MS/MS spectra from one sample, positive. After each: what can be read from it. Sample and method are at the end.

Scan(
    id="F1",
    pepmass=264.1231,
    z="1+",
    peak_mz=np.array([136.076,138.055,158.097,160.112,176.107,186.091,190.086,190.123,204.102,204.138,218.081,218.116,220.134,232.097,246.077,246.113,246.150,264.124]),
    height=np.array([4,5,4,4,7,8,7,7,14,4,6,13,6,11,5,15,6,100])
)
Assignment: The ion is C14H18NO4+. RT 1.8 min.
Structure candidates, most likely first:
  30% Sanfetrinem, COC1CCCC2C1=C(C(=O)O)N1C(=O)C(C(C)O)C21 as [M+H-H2O]+
  14% CC=C1C(=O)N2C(C(=O)O)=C3C(OC)CCCC3C12 as [M+H]+
  56% not listed
Assigned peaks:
  m/z 136.076 C8H10NO+ (C6H8O3 lost)
  m/z 138.055 C7H8NO2+ (C7H10O2 lost)
  m/z 158.097 C11H12N+ (C3H6O4 lost)
  m/z 176.107 C11H14NO+ (C3H4O3 lost)
  m/z 186.091 C12H12NO+ (C2H6O3 lost)
  m/z 190.086 C11H12NO2+ (C3H6O2 lost)
  m/z 190.123 C12H16NO+ (C2H2O3 lost)
  m/z 204.102 C12H14NO2+ (C2H4O2 lost)
  m/z 220.134 C13H18NO2+ (CO2 lost)
  m/z 232.097 C13H14NO3+ (CH4O lost)
  m/z 246.113 C14H16NO3+ (H2O lost)
  m/z 264.124 precursor

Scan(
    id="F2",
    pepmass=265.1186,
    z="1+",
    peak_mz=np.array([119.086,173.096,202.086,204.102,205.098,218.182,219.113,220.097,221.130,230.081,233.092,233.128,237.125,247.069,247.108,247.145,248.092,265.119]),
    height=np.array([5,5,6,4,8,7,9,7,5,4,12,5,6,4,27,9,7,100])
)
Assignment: The ion is C13H17N2O4+. RT 1.6 min.
Assigned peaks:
  m/z 119.086 C9H11+ (C4H6N2O4 lost)
  m/z 173.096 C12H13O+ (CH4N2O3 lost)
  m/z 204.102 C12H14NO2+ (CH3NO2 lost)
  m/z 205.098 C11H13N2O2+ (C2H4O2 lost)
  m/z 220.097 C12H14NO3+ (CH3NO lost)
  m/z 221.130 C12H17N2O2+ (CO2 lost)
  m/z 230.081 C13H12NO3+ (H2O + NH3 lost)
  m/z 237.125 C12H17N2O3+ (CO lost)
  m/z 247.108 C13H15N2O3+ (H2O lost)
  m/z 248.092 C13H14NO4+ (NH3 lost)
  m/z 265.119 precursor

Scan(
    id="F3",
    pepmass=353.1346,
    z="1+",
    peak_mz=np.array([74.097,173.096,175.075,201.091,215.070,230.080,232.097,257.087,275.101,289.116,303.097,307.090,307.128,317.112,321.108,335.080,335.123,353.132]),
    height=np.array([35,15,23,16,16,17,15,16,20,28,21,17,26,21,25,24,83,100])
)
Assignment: No confident match or formula. RT 1.8 min.

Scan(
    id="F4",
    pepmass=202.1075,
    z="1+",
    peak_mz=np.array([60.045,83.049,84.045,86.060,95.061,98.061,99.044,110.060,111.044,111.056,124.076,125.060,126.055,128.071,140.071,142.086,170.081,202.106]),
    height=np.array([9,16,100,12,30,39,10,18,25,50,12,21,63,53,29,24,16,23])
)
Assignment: The ion is C9H16NO4+. RT 1.6 min.
Assigned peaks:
  m/z 60.045 C2H6NO+ (C7H10O3 lost)
  m/z 83.049 C5H7O+ (C4H9NO3 lost)
  m/z 84.045 C4H6NO+ (C5H10O3 lost)
  m/z 86.060 C4H8NO+ (C5H8O3 lost)
  m/z 98.061 C5H8NO+ (C4H8O3 lost)
  m/z 99.044 C5H7O2+ (C4H9NO2 lost)
  m/z 110.060 C6H8NO+ (C3H8O3 lost)
  m/z 111.044 C6H7O2+ (C3H9NO2 lost)
  m/z 124.076 C7H10NO+ (C2H6O3 lost)
  m/z 125.060 C7H9O2+ (C2H7NO2 lost)
  m/z 126.055 C6H8NO2+ (C3H8O2 lost)
  m/z 128.071 C6H10NO2+ (C3H6O2 lost)
  m/z 140.071 C7H10NO2+ (C2H6O2 lost)
  m/z 142.086 C7H12NO2+ (C2H4O2 lost)
  m/z 170.081 C8H12NO3+ (CH4O lost)
  m/z 202.106 precursor

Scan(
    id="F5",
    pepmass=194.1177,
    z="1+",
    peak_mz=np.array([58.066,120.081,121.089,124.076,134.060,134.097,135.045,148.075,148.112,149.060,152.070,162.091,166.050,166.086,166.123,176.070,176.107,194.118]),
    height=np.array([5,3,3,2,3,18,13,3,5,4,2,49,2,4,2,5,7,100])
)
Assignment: The ion is C11H16NO2+. May be an in-source fragment. RT 1.6 min.
Assigned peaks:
  m/z 58.066 C3H8N+ (C8H8O2 lost)
  m/z 120.081 C8H10N+ (C3H6O2 lost)
  m/z 124.076 C7H10NO+ (C4H6O lost)
  m/z 134.060 C8H8NO+ (C3H8O lost)
  m/z 134.097 C9H12N+ (C2H4O2 lost)
  m/z 135.045 C8H7O2+ (C3H9N lost)
  m/z 148.112 C10H14N+ (CH2O2 lost)
  m/z 149.060 C9H9O2+ (C2H7N lost)
  m/z 162.091 C10H12NO+ (CH4O lost)
  m/z 166.086 C9H12NO2+ (C2H4 lost)
  m/z 166.123 C10H16NO+ (CO lost)
  m/z 176.107 C11H14NO+ (H2O lost)
  m/z 194.118 precursor

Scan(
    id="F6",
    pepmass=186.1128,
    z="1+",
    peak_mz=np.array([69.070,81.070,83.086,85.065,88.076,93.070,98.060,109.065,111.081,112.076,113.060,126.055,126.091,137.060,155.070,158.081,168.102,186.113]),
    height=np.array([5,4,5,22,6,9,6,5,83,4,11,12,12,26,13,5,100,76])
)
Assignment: The ion is C9H16NO3+. RT 1.7 min.
Assigned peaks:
  m/z 69.070 C5H9+ (C4H7NO3 lost)
  m/z 81.070 C6H9+ (C3H7NO3 lost)
  m/z 83.086 C6H11+ (C3H5NO3 lost)
  m/z 85.065 C5H9O+ (C4H7NO2 lost)
  m/z 88.076 C4H10NO+ (C5H6O2 lost)
  m/z 93.070 C7H9+ (C2H7NO3 lost)
  m/z 98.060 C5H8NO+ (C4H8O2 lost)
  m/z 109.065 C7H9O+ (C2H7NO2 lost)
  m/z 111.081 C7H11O+ (C2H5NO2 lost)
  m/z 112.076 C6H10NO+ (C3H6O2 lost)
  m/z 113.060 C6H9O2+ (C3H7NO lost)
  m/z 126.055 C6H8NO2+ (C3H8O lost)
  m/z 126.091 C7H12NO+ (C2H4O2 lost)
  m/z 137.060 C8H9O2+ (CH7NO lost)
  m/z 155.070 C8H11O3+ (CH5N lost)
  m/z 168.102 C9H14NO2+ (H2O lost)
  m/z 186.113 precursor

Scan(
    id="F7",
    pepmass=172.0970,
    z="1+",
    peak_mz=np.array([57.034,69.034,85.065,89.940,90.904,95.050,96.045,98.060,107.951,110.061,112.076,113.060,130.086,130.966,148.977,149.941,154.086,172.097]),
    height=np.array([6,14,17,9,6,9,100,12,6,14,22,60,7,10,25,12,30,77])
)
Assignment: The ion is C8H14NO3+. RT 1.6 min.
Assigned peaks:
  m/z 57.034 C3H5O+ (C5H9NO2 lost)
  m/z 69.034 C4H5O+ (C4H9NO2 lost)
  m/z 85.065 C5H9O+ (C3H5NO2 lost)
  m/z 95.050 C6H7O+ (C2H7NO2 lost)
  m/z 96.045 C5H6NO+ (C3H8O2 lost)
  m/z 98.060 C5H8NO+ (C3H6O2 lost)
  m/z 110.061 C6H8NO+ (C2H6O2 lost)
  m/z 112.076 C6H10NO+ (C2H4O2 lost)
  m/z 113.060 C6H9O2+ (C2H5NO lost)
  m/z 130.086 C6H12NO2+ (C2H2O lost)
  m/z 154.086 C8H12NO2+ (H2O lost)
  m/z 172.097 precursor

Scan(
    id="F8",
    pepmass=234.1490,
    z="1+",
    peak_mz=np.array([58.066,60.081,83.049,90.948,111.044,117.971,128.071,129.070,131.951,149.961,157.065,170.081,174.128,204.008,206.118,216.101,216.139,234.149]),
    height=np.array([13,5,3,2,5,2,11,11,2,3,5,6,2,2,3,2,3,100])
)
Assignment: The ion is C14H20NO2+. RT 1.7 min.
Assigned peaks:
  m/z 58.066 C3H8N+ (C11H12O2 lost)
  m/z 60.081 C3H10N+ (C11H10O2 lost)
  m/z 83.049 C5H7O+ (C9H13NO lost)
  m/z 111.044 C6H7O2+ (C8H13N lost)
  m/z 128.071 C6H10NO2+ (C8H10 lost)
  m/z 129.070 C10H9+ (C4H11NO2 lost)
  m/z 157.065 C11H9O+ (C3H11NO lost)
  m/z 174.128 C12H16N+ (C2H4O2 lost)
  m/z 206.118 C12H16NO2+ (C2H4 lost)
  m/z 216.139 C14H18NO+ (H2O lost)
  m/z 234.149 precursor

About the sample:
Source given for the study: environmental samples
Mass spectrometer: Q Exactive HF
Study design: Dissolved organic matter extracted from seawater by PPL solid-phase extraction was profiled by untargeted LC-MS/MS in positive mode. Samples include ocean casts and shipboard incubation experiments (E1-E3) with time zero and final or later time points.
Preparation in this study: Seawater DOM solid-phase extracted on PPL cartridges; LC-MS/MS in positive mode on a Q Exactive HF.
Run details: setting: ocean cast 43; extract: PPL solid-phase extraction; material: seawater dissolved organic matter; method: LC-MS/MS positive mode, Q Exactive HF
Data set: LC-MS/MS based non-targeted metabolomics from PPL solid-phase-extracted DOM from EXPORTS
